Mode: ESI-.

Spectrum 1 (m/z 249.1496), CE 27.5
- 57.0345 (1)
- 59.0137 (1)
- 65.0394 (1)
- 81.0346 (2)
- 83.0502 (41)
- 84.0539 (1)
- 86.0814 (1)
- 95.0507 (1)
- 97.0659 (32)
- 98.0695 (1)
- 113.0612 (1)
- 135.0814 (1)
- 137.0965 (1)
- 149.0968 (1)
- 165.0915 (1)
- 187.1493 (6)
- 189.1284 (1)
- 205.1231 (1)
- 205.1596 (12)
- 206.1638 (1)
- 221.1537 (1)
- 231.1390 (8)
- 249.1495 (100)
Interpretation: C15H21O3-; most likely C15H22O3 as [M-H]-. No structure assigned.
Annotated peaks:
249.1495 precursor
231.1390 C15H19O2-
205.1596 C14H21O-
187.1493 C14H19-
97.0659 C6H9O-
83.0502 C5H7O-
81.0346 C5H5O-

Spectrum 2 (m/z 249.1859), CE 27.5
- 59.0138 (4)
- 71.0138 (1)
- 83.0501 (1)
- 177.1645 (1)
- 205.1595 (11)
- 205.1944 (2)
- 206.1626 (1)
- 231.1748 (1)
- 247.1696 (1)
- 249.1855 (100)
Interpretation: Composition C16H25O2-; not identified further.
Annotated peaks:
249.1855 precursor
205.1595 C14H21O-
177.1645 C13H21-
83.0501 C5H7O-
71.0138 C3H3O2-
59.0138 C2H3O2-

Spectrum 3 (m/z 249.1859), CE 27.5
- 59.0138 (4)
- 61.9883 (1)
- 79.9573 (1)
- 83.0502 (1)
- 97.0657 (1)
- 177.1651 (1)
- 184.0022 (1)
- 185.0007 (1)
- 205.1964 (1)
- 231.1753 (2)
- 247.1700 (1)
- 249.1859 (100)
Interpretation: Composition C16H25O2-; not identified further. Class: Fatty Acyls.
Annotated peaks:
249.1859 precursor
231.1753 C16H23O-
205.1964 C15H25-
177.1651 C13H21-
97.0657 C6H9O-
83.0502 C5H7O-
59.0138 C2H3O2-

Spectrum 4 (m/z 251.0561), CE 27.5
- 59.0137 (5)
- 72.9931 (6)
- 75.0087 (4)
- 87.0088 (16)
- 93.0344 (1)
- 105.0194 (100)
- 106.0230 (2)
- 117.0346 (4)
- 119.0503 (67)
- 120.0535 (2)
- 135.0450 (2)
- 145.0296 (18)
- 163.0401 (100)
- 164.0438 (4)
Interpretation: C12H11O6-; most likely C12H12O6 as [M-H]-. No structure assigned. Class: Cinnamic acids and derivatives.
Annotated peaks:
163.0401 C9H7O3-
145.0296 C9H5O2-
119.0503 C8H7O-
105.0194 C3H5O4-
87.0088 C3H3O3-
75.0087 C2H3O3-
72.9931 C2HO3-
59.0137 C2H3O2-
Possible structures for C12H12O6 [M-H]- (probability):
O=C(C=Cc1ccc(O)cc1)OC(CO)C(=O)O: 0.28
O=C(C=Cc1ccc(O)cc1)OC(=O)C(O)CO (in silico): 0.03
none of these: 0.69

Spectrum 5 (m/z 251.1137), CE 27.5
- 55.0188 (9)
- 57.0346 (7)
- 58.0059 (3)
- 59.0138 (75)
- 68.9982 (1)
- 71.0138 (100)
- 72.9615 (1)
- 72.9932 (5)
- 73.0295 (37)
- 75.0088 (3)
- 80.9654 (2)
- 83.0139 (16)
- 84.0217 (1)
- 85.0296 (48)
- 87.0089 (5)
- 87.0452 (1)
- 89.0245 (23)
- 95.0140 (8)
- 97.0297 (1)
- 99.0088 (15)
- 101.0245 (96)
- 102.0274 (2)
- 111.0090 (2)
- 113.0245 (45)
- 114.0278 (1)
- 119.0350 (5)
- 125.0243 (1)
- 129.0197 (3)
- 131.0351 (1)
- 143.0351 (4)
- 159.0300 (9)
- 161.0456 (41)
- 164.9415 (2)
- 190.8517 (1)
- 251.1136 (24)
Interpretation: Composition C10H19O7-; not identified further.
Annotated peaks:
251.1136 precursor
161.0456 C6H9O5-
119.0350 C4H7O4-
113.0245 C5H5O3-
101.0245 C4H5O3-
99.0088 C4H3O3-
95.0140 C5H3O2-
89.0245 C3H5O3-
87.0089 C3H3O3-
85.0296 C4H5O2-
83.0139 C4H3O2-
73.0295 C3H5O2-
72.9932 C2HO3-
71.0138 C3H3O2-
59.0138 C2H3O2-
57.0346 C3H5O-
55.0188 C3H3O-

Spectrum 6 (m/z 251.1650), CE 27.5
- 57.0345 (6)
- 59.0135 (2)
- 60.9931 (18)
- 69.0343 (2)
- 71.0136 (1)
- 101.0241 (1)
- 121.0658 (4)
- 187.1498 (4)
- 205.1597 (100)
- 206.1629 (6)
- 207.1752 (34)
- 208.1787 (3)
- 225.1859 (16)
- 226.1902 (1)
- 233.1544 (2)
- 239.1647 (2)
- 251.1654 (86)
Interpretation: Composition C15H23O3-; not identified further.
Annotated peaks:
251.1654 precursor
207.1752 C14H23O-
205.1597 C14H21O-
187.1498 C14H19-
60.9931 CHO3-
57.0345 C3H5O-

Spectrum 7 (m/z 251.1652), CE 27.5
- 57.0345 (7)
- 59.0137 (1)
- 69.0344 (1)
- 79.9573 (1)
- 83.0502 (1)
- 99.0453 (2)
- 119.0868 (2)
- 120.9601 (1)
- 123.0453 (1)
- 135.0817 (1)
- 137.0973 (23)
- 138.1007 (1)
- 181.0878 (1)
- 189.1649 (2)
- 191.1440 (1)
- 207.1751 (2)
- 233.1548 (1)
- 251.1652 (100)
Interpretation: C15H23O3-; most likely C15H24O3 as [M-H]-. No structure assigned. Class: Prenol lipids.
Annotated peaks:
251.1652 precursor
207.1751 C14H23O-
191.1440 C13H19O-
189.1649 C14H21-
181.0878 C10H13O3-
137.0973 C9H13O-
119.0868 C9H11-
99.0453 C5H7O2-
83.0502 C5H7O-
57.0345 C3H5O-
Possible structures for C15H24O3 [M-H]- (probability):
CC(C)=CCC(O)C(C)=CCCC(C)=CC(=O)O (in silico): 0.11
CC(C)=CCC(O)C(C)C1CC=C(C(=O)O)CC1 (in silico): 0.03
none of these: 0.86

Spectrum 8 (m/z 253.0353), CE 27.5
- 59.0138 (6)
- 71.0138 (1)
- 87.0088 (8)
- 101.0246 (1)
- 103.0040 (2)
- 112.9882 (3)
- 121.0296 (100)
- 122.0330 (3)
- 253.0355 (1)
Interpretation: C11H9O7-; most likely C11H10O7 as [M-H]-. No structure assigned. Class: Benzene and substituted derivatives.
Annotated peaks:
253.0355 precursor
121.0296 C7H5O2-
87.0088 C3H3O3-
59.0138 C2H3O2-
Possible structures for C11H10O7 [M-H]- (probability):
Benzoyl meso-tartaric acid, O=C(OC(C(=O)O)C(O)C(=O)O)c1ccccc1: 0.40
4-benzoyloxy-2,3-dihydroxy-4-oxobutanoic acid, O=C(OC(=O)C(O)C(O)C(=O)O)c1ccccc1: 0.04
none of these: 0.56

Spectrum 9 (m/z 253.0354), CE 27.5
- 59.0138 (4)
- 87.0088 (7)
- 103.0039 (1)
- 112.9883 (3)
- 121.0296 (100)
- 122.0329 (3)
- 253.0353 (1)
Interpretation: C11H9O7-; most likely C11H10O7 as [M-H]-. No structure assigned. Class: Benzene and substituted derivatives.
Annotated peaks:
253.0353 precursor
121.0296 C7H5O2-
87.0088 C3H3O3-
59.0138 C2H3O2-
Possible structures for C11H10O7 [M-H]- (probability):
Benzoyl meso-tartaric acid, O=C(OC(C(=O)O)C(O)C(=O)O)c1ccccc1: 0.40
4-benzoyloxy-2,3-dihydroxy-4-oxobutanoic acid, O=C(OC(=O)C(O)C(O)C(=O)O)c1ccccc1: 0.04
none of these: 0.56

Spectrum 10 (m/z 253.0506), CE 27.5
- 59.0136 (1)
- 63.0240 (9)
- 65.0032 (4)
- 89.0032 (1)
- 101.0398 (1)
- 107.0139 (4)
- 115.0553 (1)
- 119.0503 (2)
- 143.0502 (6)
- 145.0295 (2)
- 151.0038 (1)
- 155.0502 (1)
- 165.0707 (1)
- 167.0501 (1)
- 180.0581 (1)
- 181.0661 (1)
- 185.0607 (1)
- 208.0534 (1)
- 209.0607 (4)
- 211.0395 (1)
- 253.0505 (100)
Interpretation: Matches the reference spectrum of Chrysin. Formula C15H10O4, ion [M-H]-, structure O=c1cc(-c2ccccc2)oc2cc(O)cc(O)c12. The isomer Daidzein (O=c1c(-c2ccc(O)cc2)coc2cc(O)ccc12) fits about as well. (Phenylpropanoids and polyketides / Flavonoids).
Annotated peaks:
253.0505 precursor
209.0607 C14H9O2-
181.0661 C13H9O-
167.0501 C12H7O-
165.0707 C13H9-
145.0295 C9H5O2-
101.0398 C8H5-
65.0032 C4HO-
63.0240 C5H3-

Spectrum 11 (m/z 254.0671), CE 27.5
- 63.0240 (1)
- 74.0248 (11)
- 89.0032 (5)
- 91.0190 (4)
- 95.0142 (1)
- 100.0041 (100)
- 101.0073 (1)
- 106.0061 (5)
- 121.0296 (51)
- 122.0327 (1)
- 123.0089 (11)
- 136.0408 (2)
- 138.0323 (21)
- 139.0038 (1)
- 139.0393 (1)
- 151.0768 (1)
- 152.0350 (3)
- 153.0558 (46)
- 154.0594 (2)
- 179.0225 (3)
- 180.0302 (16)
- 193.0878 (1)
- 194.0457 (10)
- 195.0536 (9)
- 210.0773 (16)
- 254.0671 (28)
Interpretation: Composition C11H12NO6-; not identified further. Class: Carboxylic acids and derivatives.
Annotated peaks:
254.0671 precursor
210.0773 C10H12NO4-
194.0457 C9H8NO4-
180.0302 C8H6NO4-
153.0558 C8H9O3-
138.0323 C7H6O3-•
121.0296 C7H5O2-
100.0041 C3H2NO3-
74.0248 C2H4NO2-

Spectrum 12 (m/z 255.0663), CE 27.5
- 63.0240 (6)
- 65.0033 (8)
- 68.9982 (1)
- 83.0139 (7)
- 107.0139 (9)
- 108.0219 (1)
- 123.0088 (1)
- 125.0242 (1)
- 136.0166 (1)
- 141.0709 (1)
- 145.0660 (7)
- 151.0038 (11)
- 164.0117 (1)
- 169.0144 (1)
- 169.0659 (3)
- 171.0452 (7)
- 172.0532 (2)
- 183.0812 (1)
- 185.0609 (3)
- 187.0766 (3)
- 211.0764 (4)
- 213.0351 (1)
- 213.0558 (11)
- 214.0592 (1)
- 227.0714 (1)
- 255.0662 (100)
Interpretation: Level 2: Pinocembrin | C15H12O4 | [M-H]- | O=C1CC(c2ccccc2)Oc2cc(O)cc(O)c21. Class: Phenylpropanoids and polyketides > Flavonoids.
Annotated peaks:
255.0662 precursor
227.0714 C14H11O3-
213.0558 C13H9O3-
211.0764 C14H11O2-
185.0609 C12H9O2-
183.0812 C13H11O-
172.0532 C11H8O2-•
171.0452 C11H7O2-
169.0659 C12H9O-
141.0709 C11H9-
125.0242 C6H5O3-
83.0139 C4H3O2-
68.9982 C3HO2-
65.0033 C4HO-
63.0240 C5H3-

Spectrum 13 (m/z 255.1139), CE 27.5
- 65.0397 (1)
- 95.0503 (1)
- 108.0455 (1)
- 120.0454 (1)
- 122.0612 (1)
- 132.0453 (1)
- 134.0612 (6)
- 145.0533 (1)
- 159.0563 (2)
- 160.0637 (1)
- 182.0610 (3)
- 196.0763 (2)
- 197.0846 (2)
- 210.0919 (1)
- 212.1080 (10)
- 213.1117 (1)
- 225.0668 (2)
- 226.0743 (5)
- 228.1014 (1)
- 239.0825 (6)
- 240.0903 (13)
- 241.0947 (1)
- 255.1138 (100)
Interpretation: C15H15N2O2-; most likely C15H16N2O2 as [M-H]-. No structure assigned.
Annotated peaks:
255.1138 precursor
240.0903 C14H12N2O2-•
239.0825 C14H11N2O2-
225.0668 C13H9N2O2-
212.1080 C14H14NO-
197.0846 C13H11NO-•
182.0610 C12H8NO-
159.0563 C9H7N2O-
134.0612 C8H8NO-
132.0453 C8H6NO-
122.0612 C7H8NO-
120.0454 C7H6NO-
108.0455 C6H6NO-
95.0503 C6H7O-

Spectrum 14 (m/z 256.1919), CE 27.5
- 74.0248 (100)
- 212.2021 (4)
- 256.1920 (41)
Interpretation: [M-H]- of C14H27NO3: N-Lauroylglycine, CCCCCCCCCCCC(=O)NCC(=O)O, or an isomer much like it. Class: Carboxylic acids and derivatives.
Annotated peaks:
256.1920 precursor
212.2021 C13H26NO-
74.0248 C2H4NO2-
Possible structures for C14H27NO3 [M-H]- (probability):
N-Lauroylglycine, CCCCCCCCCCCC(=O)NCC(=O)O: 0.94
none of these: 0.06

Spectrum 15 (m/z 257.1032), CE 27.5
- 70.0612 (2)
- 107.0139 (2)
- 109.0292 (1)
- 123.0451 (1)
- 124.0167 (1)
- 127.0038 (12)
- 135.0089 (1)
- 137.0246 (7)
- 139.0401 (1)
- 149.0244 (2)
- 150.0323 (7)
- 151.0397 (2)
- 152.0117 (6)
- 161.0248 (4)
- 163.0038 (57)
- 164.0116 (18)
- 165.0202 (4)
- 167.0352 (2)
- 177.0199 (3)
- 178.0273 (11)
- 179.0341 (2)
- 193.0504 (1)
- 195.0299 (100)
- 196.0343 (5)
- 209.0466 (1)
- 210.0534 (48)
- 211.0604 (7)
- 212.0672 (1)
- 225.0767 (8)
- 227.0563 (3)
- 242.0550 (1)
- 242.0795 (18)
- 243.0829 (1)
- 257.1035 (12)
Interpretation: C12H17O6-; most likely C12H18O6 as [M-H]-. No structure assigned.
Annotated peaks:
257.1035 precursor
242.0795 C11H14O6-•
225.0767 C11H13O5-
210.0534 C10H10O5-•
195.0299 C9H7O5-
178.0273 C9H6O4-•
161.0248 C9H5O3-
137.0246 C7H5O3-
127.0038 C5H3O4-

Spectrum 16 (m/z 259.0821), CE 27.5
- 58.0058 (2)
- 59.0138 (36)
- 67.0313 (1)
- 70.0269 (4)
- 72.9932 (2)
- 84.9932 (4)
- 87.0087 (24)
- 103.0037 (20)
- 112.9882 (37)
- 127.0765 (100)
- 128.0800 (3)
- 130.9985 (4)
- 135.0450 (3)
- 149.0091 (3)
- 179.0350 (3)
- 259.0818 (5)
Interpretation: C11H15O7-; most likely C11H16O7 as [M-H]-. No structure assigned.
Annotated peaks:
259.0818 precursor
130.9985 C4H3O5-
127.0765 C7H11O2-
112.9882 C4HO4-
103.0037 C3H3O4-
87.0087 C3H3O3-
84.9932 C3HO3-
59.0138 C2H3O2-

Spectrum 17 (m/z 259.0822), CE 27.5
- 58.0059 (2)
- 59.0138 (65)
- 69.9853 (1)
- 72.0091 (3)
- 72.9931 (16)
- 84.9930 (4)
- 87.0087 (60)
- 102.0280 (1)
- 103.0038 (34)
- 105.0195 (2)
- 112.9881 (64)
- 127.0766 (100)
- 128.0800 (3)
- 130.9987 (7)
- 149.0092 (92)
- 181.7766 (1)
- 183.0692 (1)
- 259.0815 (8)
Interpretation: C11H15O7-; most likely C11H16O7 as [M-H]-. No structure assigned.
Annotated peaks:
259.0815 precursor
149.0092 C4H5O6-
130.9987 C4H3O5-
127.0766 C7H11O2-
112.9881 C4HO4-
103.0038 C3H3O4-
87.0087 C3H3O3-
72.9931 C2HO3-
59.0138 C2H3O2-

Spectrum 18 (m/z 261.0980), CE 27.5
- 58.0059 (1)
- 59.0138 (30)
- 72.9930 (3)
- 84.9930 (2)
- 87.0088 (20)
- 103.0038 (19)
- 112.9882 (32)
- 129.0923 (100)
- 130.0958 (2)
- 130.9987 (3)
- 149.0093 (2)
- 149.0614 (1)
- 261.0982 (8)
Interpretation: C11H17O7-; most likely C11H18O7 as [M-H]-. No structure assigned.
Annotated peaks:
261.0982 precursor
129.0923 C7H13O2-
112.9882 C4HO4-
103.0038 C3H3O4-
87.0088 C3H3O3-
59.0138 C2H3O2-

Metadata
Organism listed for the study: Perilla frutescens
Acquired on: Q Exactive
Dataset: Reference metabolome of Perilla frutescens, several tissues, redundant spectra removed
